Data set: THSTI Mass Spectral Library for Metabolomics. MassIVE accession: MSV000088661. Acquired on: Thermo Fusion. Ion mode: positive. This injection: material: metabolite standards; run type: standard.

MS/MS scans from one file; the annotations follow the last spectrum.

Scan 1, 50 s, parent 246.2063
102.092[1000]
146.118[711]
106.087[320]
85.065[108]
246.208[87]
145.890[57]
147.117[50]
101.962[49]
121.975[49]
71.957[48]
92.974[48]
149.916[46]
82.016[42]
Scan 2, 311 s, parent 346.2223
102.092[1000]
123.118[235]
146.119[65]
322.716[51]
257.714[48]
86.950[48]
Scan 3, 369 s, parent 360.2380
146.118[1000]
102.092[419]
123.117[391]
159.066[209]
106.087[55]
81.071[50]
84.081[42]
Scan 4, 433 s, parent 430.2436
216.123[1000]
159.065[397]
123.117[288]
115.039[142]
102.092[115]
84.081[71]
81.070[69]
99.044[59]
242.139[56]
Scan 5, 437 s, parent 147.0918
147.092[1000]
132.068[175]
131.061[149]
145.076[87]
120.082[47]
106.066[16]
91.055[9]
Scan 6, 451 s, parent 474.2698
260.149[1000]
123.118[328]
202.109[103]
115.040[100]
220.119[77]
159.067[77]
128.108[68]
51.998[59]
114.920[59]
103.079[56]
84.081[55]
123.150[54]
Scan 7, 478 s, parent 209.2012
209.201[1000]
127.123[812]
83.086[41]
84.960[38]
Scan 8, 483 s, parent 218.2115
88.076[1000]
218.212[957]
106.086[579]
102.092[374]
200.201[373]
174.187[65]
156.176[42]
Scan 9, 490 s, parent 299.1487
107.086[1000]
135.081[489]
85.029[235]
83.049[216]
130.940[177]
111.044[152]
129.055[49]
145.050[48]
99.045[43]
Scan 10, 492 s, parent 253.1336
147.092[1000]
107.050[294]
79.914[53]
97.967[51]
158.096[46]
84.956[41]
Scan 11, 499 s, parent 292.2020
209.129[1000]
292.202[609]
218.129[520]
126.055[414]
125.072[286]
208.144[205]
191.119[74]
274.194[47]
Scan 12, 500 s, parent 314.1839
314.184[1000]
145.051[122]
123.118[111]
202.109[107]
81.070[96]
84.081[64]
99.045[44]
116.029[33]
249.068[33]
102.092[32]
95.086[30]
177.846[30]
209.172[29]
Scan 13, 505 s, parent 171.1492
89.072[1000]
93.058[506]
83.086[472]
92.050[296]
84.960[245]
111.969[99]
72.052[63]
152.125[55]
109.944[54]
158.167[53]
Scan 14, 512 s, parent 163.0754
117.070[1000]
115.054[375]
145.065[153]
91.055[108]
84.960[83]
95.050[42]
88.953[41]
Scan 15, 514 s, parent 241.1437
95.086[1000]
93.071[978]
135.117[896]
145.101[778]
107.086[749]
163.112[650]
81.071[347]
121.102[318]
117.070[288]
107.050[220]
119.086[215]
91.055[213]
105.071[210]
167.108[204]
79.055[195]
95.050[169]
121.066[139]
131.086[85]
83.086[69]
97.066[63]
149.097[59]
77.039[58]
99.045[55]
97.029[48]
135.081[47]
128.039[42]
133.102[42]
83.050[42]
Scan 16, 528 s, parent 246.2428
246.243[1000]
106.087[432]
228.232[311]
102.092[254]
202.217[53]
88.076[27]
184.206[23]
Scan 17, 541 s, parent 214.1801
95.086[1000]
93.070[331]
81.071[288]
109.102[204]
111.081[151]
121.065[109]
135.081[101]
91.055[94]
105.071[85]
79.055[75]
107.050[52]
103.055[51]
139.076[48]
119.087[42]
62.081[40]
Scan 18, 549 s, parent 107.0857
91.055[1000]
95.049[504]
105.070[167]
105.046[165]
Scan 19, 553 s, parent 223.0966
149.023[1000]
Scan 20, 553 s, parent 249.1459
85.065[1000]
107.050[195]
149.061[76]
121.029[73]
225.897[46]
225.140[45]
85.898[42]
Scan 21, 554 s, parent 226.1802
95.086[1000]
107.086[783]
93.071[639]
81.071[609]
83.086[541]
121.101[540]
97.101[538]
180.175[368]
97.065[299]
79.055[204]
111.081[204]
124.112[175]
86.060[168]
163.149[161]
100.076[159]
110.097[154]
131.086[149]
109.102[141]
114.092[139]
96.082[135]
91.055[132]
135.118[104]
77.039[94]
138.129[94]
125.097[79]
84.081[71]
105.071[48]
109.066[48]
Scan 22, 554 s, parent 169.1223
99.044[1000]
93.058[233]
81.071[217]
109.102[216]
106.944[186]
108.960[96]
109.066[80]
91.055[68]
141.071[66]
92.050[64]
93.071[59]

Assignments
1 (246.2063): Ion C13H28NO3+, likely [M+H]+ of C13H27NO3; structure open. (p = 0.96).
Structure candidates for C13H27NO3 [M+H]+, most likely first: 0.18 CC1(C)CC(O)CC(C)(C)N1CCOCCO (in silico) | 0.05 CC1(C)CC(OCCO)CC(C)(C)N1CCO | 0.03 CC(C)(O)CON1C(C)(C)CC(O)CC1(C)C | 0.74 something else
Peaks: 246.208 = C13H28NO3+ precursor | 147.117 = C11H15+ (loss of C2H13NO3) | 146.118 = C7H16NO2+ (loss of C6H12O) | 106.087 = C4H12NO2+ (loss of C9H16O) | 102.092 = C5H12NO+ (loss of C8H16O2) | 85.065 = C5H9O+ (loss of C8H19NO2)
2 (346.2223): The ion is C17H32NO6+. (p = 0.93).
Peaks: 146.119 = C7H16NO2+ | 123.118 = C9H15+ | 102.092 = C5H12NO+
3 (360.2380): Ion C18H34NO6+, likely [M+H]+ of C18H33NO6; structure open. (p = 0.97).
Structure candidates for C18H33NO6 [M+H]+, most likely first: 0.04 COC(=O)CCC(=O)OC1CC(C)(C)N(OCC(C)(C)O)C(C)(C)C1 | 0.03 CC(C)(O)CON1C(C)(C)CC(OC(=O)CCCC(=O)O)CC1(C)C | 0.03 CC1(C)CC(O)CC(C)(C)N1CCOCCOC(=O)CCCC(=O)O (in silico) | 0.90 something else
Peaks: 159.066 = C7H11O4+ | 146.118 = C7H16NO2+ | 123.117 = C9H15+ | 106.087 = C4H12NO2+ | 102.092 = C5H12NO+ | 84.081 = C5H10N+ | 81.071 = C6H9+
4 (430.2436): The ion is C21H36NO8+.
Peaks: 242.139 = C12H20NO4+ (loss of C9H16O4) | 216.123 = C10H18NO4+ | 159.065 = C7H11O4+ | 123.117 = C9H15+ | 115.039 = C5H7O3+ | 102.092 = C5H12NO+ | 99.044 = C5H7O2+ | 84.081 = C5H10N+ | 81.070 = C6H9+
5 (147.0918): [M+H]+ of Dimethylbenzimidazole (C9H10N2); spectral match. Cc1cc2nc[nH]c2cc1C. Belongs to Organoheterocyclic compounds > Benzimidazoles.
Peaks: 147.092 = C9H11N2+ precursor | 132.068 = C8H8N2+• | 131.061 = C8H7N2+ (loss of CH4) | 120.082 = C8H10N+ (loss of HCN) | 106.066 = C7H8N+ (loss of C2H3N)
6 (474.2698): The ion is C23H40NO9+. Likely class: Carboxylic acids and derivatives.
Peaks: 260.149 = C12H22NO5+ | 220.119 = C9H18NO5+ | 202.109 = C9H16NO4+ | 128.108 = C7H14NO+ | 123.118 = C9H15+ | 115.040 = C5H7O3+ | 84.081 = C5H10N+
7 (209.2012): Ion C13H25N2+, likely [M+H]+ of C13H24N2; structure open. (p = 0.91).
Peaks: 209.201 = C13H25N2+ precursor | 127.123 = C7H15N2+ (loss of C6H10) | 83.086 = C6H11+ (loss of C7H14N2)
8 (218.2115): The ion is C12H28NO2+.
Peaks: 218.212 = C12H28NO2+ precursor | 200.201 = C12H26NO+ (loss of H2O) | 174.187 = C10H24NO+ (loss of C2H4O) | 156.176 = C10H22N+ (loss of C2H6O2)
9 (299.1487): Ion C15H23O6+, likely [M+H]+ of C15H22O6; structure open. (p = 0.93).
Structure candidates for C15H22O6 [M+H]+, most likely first: 0.13 Cc1ccc(C2OCC(O)C(C(O)C(O)CO)O2)cc1C | 0.08 Cc1ccc(C2OC(CO)C(O)C(C(O)CO)O2)cc1C | 0.06 Cc1ccc(C2OCC(O)C(C(O)C(O)CO)O2)c(C)c1 | 0.73 something else
Peaks: 145.050 = C6H9O4+ (loss of C9H14O2) | 135.081 = C9H11O+ (loss of C6H12O5) | 129.055 = C6H9O3+ (loss of C9H14O3) | 111.044 = C6H7O2+ (loss of C9H16O4) | 107.086 = C8H11+ (loss of C7H12O6) | 99.045 = C5H7O2+ | 85.029 = C4H5O2+ | 83.049 = C5H7O+
10 (253.1336): Ion C16H17N2O+, likely [M+H]+ of C16H16N2O; structure open. (p = 0.93).
Structure candidates for C16H16N2O [M+H]+, most likely first: 0.20 CCc1nc2ccccc2n1Cc1ccccc1O (in silico) | 0.06 4-[(2-ethylbenzimidazol-1-yl)methyl]phenol, CCc1nc2ccccc2n1Cc1ccc(O)cc1 | 0.74 something else
Peaks: 158.096 = C11H12N+ (loss of C5H5NO) | 147.092 = C9H11N2+ (loss of C7H6O) | 107.050 = C7H7O+ (loss of C9H10N2)
11 (292.2020): Ion C16H26N3O2+, likely [M+H]+ of C16H25N3O2; structure open. Likely class: Organonitrogen compounds.
Peaks: 292.202 = C16H26N3O2+ precursor | 218.129 = C12H16N3O+ (loss of C4H10O) | 209.129 = C11H17N2O2+ (loss of C5H9N) | 208.144 = C11H18N3O+ (loss of C5H8O) | 191.119 = C11H15N2O+ (loss of C5H11NO) | 126.055 = C6H8NO2+ (loss of C10H18N2) | 125.072 = C6H9N2O+ (loss of C10H17NO)
12 (314.1839): Ion C16H25N3NaO2+, likely [M+Na]+ of C16H25N3O2; structure open. Likely class: Organonitrogen compounds. This ion alone may not settle the call. (p = 0.92).
Peaks: 314.184 = C16H25N3NaO2+ precursor | 202.109 = C10H15N2NaO+• | 145.051 = C7H8NNaO+• | 123.118 = C9H15+ (loss of C7H10N3NaO2) | 102.092 = C5H12NO+ | 99.045 = C5H7O2+ | 95.086 = C7H11+ | 84.081 = C5H10N+ | 81.070 = C6H9+
13 (171.1492): Ion C9H19N2O+, likely [M+H]+ of C9H18N2O; structure open. (p = 0.94).
Peaks: 93.058 = C6H7N+• | 92.050 = C6H6N+ (loss of C3H13NO) | 89.072 = C3H9N2O+ (loss of C6H10) | 83.086 = C6H11+ (loss of C3H8N2O)
14 (163.0754): Ion C10H11O2+, likely [M+H]+ of C10H10O2; structure open. (p = 0.96).
Peaks: 145.065 = C10H9O+ (loss of H2O) | 117.070 = C9H9+ (loss of CH2O2) | 115.054 = C9H7+ (loss of CH4O2) | 95.050 = C6H7O+ (loss of C4H4O) | 91.055 = C7H7+ (loss of C3H4O2)
15 (241.1437): Ion C13H21O4+, likely [M+H]+ of C13H20O4; structure open.
Peaks: 167.108 = C10H15O2+ (loss of C3H6O2) | 163.112 = C11H15O+ (loss of C2H6O3) | 149.097 = C10H13O+ (loss of C3H8O3) | 145.101 = C11H13+ (loss of C2H8O4) | 135.117 = C10H15+ (loss of C3H6O4) | 135.081 = C9H11O+ (loss of C4H10O3) | 133.102 = C10H13+ (loss of C3H8O4) | 131.086 = C10H11+ (loss of C3H10O4) | 121.102 = C9H13+ (loss of C4H8O4) | 121.066 = C8H9O+ (loss of C5H12O3) | 119.086 = C9H11+ (loss of C4H10O4) | 117.070 = C9H9+ (loss of C4H12O4) | 107.086 = C8H11+ (loss of C5H10O4) | 107.050 = C7H7O+ (loss of C6H14O3) | 105.071 = C8H9+ (loss of C5H12O4) | 99.045 = C5H7O2+ (loss of C8H14O2) | 97.066 = C6H9O+ (loss of C7H12O3) | 97.029 = C5H5O2+ (loss of C8H16O2) | 95.086 = C7H11+ (loss of C6H10O4) | 95.050 = C6H7O+ (loss of C7H14O3) | 93.071 = C7H9+ (loss of C6H12O4) | 91.055 = C7H7+ (loss of C6H14O4) | 83.086 = C6H11+ (loss of C7H10O4) | 83.050 = C5H7O+ (loss of C8H14O3) | 81.071 = C6H9+ (loss of C7H12O4) | 79.055 = C6H7+ (loss of C7H14O4) | 77.039 = C6H5+ (loss of C7H16O4)
16 (246.2428): The ion is C14H32NO2+. (p = 1.00).
Peaks: 246.243 = C14H32NO2+ precursor | 228.232 = C14H30NO+ (loss of H2O) | 202.217 = C12H28NO+ (loss of C2H4O) | 184.206 = C12H26N+ (loss of C2H6O2)
17 (214.1801): Ion C12H24NO2+, likely [M+NH4]+ of C12H20O2; structure open. (p = 0.95).
Structure candidates for C12H20O2 [M+NH4]+, most likely first: 0.30 Isobornyl acetate, CC(=O)OC1CC2CCC1(C)C2(C)C | 0.70 something else
Peaks: 119.087 = C9H11+ (loss of C3H13NO2) | 111.081 = C7H11O+ (loss of C5H13NO) | 109.102 = C8H13+ (loss of C4H11NO2) | 107.050 = C7H7O+ (loss of C5H17NO) | 105.071 = C8H9+ (loss of C4H15NO2) | 103.055 = C8H7+ (loss of C4H17NO2) | 95.086 = C7H11+ (loss of C5H13NO2) | 93.070 = C7H9+ (loss of C5H15NO2) | 91.055 = C7H7+ (loss of C5H17NO2) | 81.071 = C6H9+ (loss of C6H15NO2) | 79.055 = C6H7+ (loss of C6H17NO2)
18 (107.0857): The ion is C8H11+. (p = 0.99).
Structure candidates, most likely first: 0.22 O-Xylene, Cc1ccccc1C as [M+H]+ | 0.08 5,6-dimethylcyclohexa-2,4-dien-1-ol, CC1=CC=CC(O)C1C as [M+H-H2O]+ | 0.06 Cc1cccc(C)c1 as [M+H]+ | 0.06 2,5-dimethylcyclohexa-2,4-dien-1-ol, CC1=CC=C(C)C(O)C1 as [M+H-H2O]+ | 0.04 P-Xylene, Cc1ccc(C)cc1 as [M+H]+ | 0.54 something else
Peaks: 91.055 = C7H7+ (loss of CH4)
19 (223.0966): Ion C12H15O4+, likely [M+H]+ of C12H14O4; structure open. Likely class: Benzene and substituted derivatives. (p = 0.92).
Structure candidates for C12H14O4 [M+H]+, most likely first: 0.39 Diethyl phthalate, CCOC(=O)c1ccccc1C(=O)OCC | 0.09 Monobutyl phthalate, CCCCOC(=O)c1ccccc1C(=O)O | 0.52 something else
Peaks: 149.023 = C8H5O3+ (loss of C4H10O)
20 (249.1459): The ion is C13H22NaO3+. This ion alone may not settle the call. (p = 0.96).
Peaks: 107.050 = C7H7O+ (loss of C6H15NaO2) | 85.065 = C5H9O+ (loss of C8H13NaO2)
21 (226.1802): The ion is C13H24NO2+.
Peaks: 180.175 = C12H22N+ (loss of CH2O2) | 163.149 = C12H19+ (loss of CH5NO2) | 138.129 = C9H16N+ (loss of C4H8O2) | 135.118 = C10H15+ (loss of C3H9NO2) | 131.086 = C10H11+ (loss of C3H13NO2) | 125.097 = C8H13O+ (loss of C5H11NO) | 124.112 = C8H14N+ (loss of C5H10O2) | 121.101 = C9H13+ (loss of C4H11NO2) | 114.092 = C6H12NO+ (loss of C7H12O) | 111.081 = C7H11O+ (loss of C6H13NO) | 110.097 = C7H12N+ (loss of C6H12O2) | 109.102 = C8H13+ (loss of C5H11NO2) | 109.066 = C7H9O+ (loss of C6H15NO) | 107.086 = C8H11+ (loss of C5H13NO2) | 105.071 = C8H9+ (loss of C5H15NO2) | 100.076 = C5H10NO+ (loss of C8H14O) | 97.101 = C7H13+ (loss of C6H11NO2) | 97.065 = C6H9O+ (loss of C7H15NO) | 96.082 = C6H10N+ (loss of C7H14O2) | 95.086 = C7H11+ (loss of C6H13NO2) | 93.071 = C7H9+ (loss of C6H15NO2) | 91.055 = C7H7+ (loss of C6H17NO2) | 86.060 = C4H8NO+ (loss of C9H16O) | 84.081 = C5H10N+ (loss of C8H14O2) | 83.086 = C6H11+ (loss of C7H13NO2) | 81.071 = C6H9+ (loss of C7H15NO2) | 79.055 = C6H7+ (loss of C7H17NO2) | 77.039 = C6H5+ (loss of C7H19NO2)
22 (169.1223): Ion C10H17O2+, likely [M+H]+ of C10H16O2; structure open. (p = 0.93).
Structure candidates for C10H16O2 [M+H]+, most likely first: 0.07 2-hydroxy-3-(2-methylbutyl)cyclopent-2-en-1-one, CCC(C)CC1=C(O)C(=O)CC1 | 0.05 6-ethyl-2-propan-2-yl-2,3-dihydropyran-4-one, CCC1=CC(=O)CC(C(C)C)O1 | 0.88 something else
Peaks: 109.102 = C8H13+ (loss of C2H4O2) | 109.066 = C7H9O+ (loss of C3H8O) | 99.044 = C5H7O2+ (loss of C5H10) | 93.071 = C7H9+ (loss of C3H8O2) | 91.055 = C7H7+ (loss of C3H10O2) | 81.071 = C6H9+ (loss of C4H8O2)
